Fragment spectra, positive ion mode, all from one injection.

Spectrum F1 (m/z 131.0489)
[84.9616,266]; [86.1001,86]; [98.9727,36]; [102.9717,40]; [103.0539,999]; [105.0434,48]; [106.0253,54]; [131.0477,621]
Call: Composition C9H7O+; not identified further. tR 73 s.
Structure candidates for C9H8O2 [M+H-H2O]+, most likely first: Cinnamic acid, O=C(O)C=Cc1ccccc1, p=30%; other, p=70%
Fragment ions: m/z 131.0477 C9H7O+ (precursor); m/z 103.0539 C8H7+ loss of CO

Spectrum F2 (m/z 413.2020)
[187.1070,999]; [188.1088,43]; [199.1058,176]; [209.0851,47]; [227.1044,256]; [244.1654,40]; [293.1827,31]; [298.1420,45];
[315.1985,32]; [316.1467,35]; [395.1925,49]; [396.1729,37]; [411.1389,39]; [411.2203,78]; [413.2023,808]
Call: C18H29N4O7+; most likely C18H28N4O7 as [M+H]+. No structure assigned. tR 92 s.
Structure candidates for C18H28N4O7 [M+H]+, most likely first: CC(NC(=O)C1CCCN1C(=O)C(CCC(=O)O)NC(=O)C1CCCN1)C(=O)O (in silico), p=20%; other, p=80%
Fragment ions: m/z 413.2023 C18H29N4O7+ (precursor); m/z 395.1925 C18H27N4O6+ loss of H2O; m/z 199.1058 C9H15N2O3+; m/z 187.1070 C8H15N2O3+

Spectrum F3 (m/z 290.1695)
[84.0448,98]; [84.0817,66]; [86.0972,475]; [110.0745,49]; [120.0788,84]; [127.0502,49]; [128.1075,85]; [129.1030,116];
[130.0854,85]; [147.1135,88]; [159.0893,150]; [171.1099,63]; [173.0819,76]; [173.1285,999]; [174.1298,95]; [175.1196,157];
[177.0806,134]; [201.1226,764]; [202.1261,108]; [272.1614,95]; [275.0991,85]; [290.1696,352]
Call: C12H24N3O5+; most likely C12H23N3O5 as [M+H]+. No structure assigned. tR 102 s.
Fragment ions: m/z 290.1696 C12H24N3O5+ (precursor); m/z 272.1614 C12H22N3O4+ loss of H2O; m/z 201.1226 C9H17N2O3+ loss of C3H7NO2; m/z 173.1285 C8H17N2O2+; m/z 147.1135 C6H15N2O2+; m/z 130.0854 C6H12NO2+; m/z 129.1030 C6H13N2O+; m/z 128.1075 C7H14NO+; m/z 127.0502 C5H7N2O2+; m/z 86.0972 C5H12N+; m/z 84.0817 C5H10N+; m/z 84.0448 C4H6NO+

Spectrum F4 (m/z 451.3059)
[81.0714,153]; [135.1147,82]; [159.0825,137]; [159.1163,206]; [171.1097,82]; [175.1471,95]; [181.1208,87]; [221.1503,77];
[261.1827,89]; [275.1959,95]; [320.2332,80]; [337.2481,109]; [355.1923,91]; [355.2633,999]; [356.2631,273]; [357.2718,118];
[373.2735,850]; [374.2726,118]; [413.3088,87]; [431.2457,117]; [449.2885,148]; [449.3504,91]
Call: Composition C26H43O6+; not identified further. Class: Steroids and steroid derivatives. tR 349 s.
Fragment ions: m/z 373.2735 C24H37O3+ loss of C2H6O3; m/z 355.2633 C24H35O2+ loss of C2H8O4; m/z 261.1827 C17H25O2+; m/z 181.1208 C11H17O2+; m/z 175.1471 C13H19+; m/z 159.1163 C12H15+

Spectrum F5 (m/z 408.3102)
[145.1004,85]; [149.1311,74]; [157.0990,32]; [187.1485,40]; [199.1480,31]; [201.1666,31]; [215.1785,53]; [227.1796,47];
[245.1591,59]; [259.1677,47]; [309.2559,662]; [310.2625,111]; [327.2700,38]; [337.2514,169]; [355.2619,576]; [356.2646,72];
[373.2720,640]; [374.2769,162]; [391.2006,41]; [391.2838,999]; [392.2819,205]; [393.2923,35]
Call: Level 3: C24H38O4 | [M+NH4]+ | 12-Ketolithocholic acid or isomer | CC(CCC(=O)O)C1CCC2C3CCC4CC(O)CCC4(C)C3CC(=O)C12C. Compound class: Steroids and steroid derivatives. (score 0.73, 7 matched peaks). tR 377 s.
Fragment ions: m/z 391.2838 C24H39O4+ loss of NH3; m/z 373.2720 C24H37O3+ loss of H2O + NH3; m/z 355.2619 C24H35O2+ loss of 2 H2O + NH3; m/z 337.2514 C24H33O+ loss of H9NO3; m/z 309.2559 C23H33+ loss of CH9NO4

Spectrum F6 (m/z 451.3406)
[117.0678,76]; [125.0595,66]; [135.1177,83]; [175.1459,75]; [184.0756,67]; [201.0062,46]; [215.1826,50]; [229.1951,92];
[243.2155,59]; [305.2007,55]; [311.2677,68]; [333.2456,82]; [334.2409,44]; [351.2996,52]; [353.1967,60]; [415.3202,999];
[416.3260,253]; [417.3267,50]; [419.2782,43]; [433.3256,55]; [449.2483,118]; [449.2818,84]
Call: Composition C27H47O5+; not identified further. Class: Steroids and steroid derivatives. tR 400 s.
Fragment ions: m/z 415.3202 C27H43O3+ loss of 2 H2O; m/z 229.1951 C17H25+; m/z 135.1177 C10H15+; m/z 125.0595 C7H9O2+

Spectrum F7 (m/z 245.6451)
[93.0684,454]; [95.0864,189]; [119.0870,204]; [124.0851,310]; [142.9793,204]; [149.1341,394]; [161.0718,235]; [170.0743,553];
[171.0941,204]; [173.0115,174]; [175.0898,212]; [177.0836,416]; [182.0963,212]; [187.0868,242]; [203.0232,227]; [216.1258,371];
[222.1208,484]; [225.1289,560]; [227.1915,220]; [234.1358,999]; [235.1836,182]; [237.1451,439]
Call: Not annotated. tR 404 s.

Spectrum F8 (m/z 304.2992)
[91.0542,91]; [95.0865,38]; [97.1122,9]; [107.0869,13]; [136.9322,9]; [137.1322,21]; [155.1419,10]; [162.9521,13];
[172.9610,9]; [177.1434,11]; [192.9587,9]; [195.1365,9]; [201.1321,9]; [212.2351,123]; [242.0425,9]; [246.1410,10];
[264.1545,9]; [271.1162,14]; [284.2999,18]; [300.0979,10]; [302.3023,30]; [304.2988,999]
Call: Composition C21H38N+; not identified further. Class: Benzene and substituted derivatives. tR 432 s.
Fragment ions: m/z 304.2988 C21H38N+ (precursor); m/z 212.2351 C14H30N+ loss of C7H8; m/z 137.1322 C10H17+; m/z 95.0865 C7H11+; m/z 91.0542 C7H7+

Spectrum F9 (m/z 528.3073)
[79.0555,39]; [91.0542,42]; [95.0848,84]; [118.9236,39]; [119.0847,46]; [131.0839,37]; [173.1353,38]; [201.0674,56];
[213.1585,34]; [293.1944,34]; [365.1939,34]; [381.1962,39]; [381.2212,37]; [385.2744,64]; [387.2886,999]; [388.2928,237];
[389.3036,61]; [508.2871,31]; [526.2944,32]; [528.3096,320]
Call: Composition C27H47NO7P+; not identified further. Class: Glycerophospholipids. tR 440 s.
Fragment ions: m/z 528.3096 C27H47NO7P+ (precursor); m/z 389.3036 C25H41O3+; m/z 387.2886 C25H39O3+; m/z 385.2744 C25H37O3+; m/z 201.0674 C9H14O3P+; m/z 119.0847 C9H11+; m/z 95.0848 C7H11+; m/z 91.0542 C7H7+

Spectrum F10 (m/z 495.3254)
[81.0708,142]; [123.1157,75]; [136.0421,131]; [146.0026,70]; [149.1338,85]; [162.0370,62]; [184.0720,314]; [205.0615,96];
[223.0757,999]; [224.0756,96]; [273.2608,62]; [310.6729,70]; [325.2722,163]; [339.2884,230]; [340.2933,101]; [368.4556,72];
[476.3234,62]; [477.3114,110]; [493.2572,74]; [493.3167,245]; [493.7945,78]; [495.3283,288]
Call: Unassigned. tR 471 s.

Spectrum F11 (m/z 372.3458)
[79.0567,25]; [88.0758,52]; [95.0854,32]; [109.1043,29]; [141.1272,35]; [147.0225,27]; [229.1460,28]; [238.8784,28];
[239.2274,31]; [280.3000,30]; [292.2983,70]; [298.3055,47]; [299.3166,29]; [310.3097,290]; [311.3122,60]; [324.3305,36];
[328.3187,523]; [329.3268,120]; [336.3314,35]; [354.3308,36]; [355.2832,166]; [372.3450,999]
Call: Composition C22H46NO3+; not identified further. tR 489 s.
Fragment ions: m/z 372.3450 C22H46NO3+ (precursor); m/z 328.3187 C20H42NO2+ loss of C2H4O; m/z 310.3097 C20H40NO+ loss of C2H6O2; m/z 292.2983 C20H38N+ loss of C2H8O3; m/z 280.3000 C19H38N+ loss of C3H8O3; m/z 141.1272 C9H17O+; m/z 95.0854 C7H11+; m/z 88.0758 C4H10NO+

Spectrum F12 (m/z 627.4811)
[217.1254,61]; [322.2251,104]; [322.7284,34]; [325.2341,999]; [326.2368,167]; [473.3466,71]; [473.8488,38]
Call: Composition C34H68NaO8+; not identified further. Class: Glycerolipids. tR 503 s.

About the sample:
Sample origin: Mus musculus
MS platform: maXis
Preparation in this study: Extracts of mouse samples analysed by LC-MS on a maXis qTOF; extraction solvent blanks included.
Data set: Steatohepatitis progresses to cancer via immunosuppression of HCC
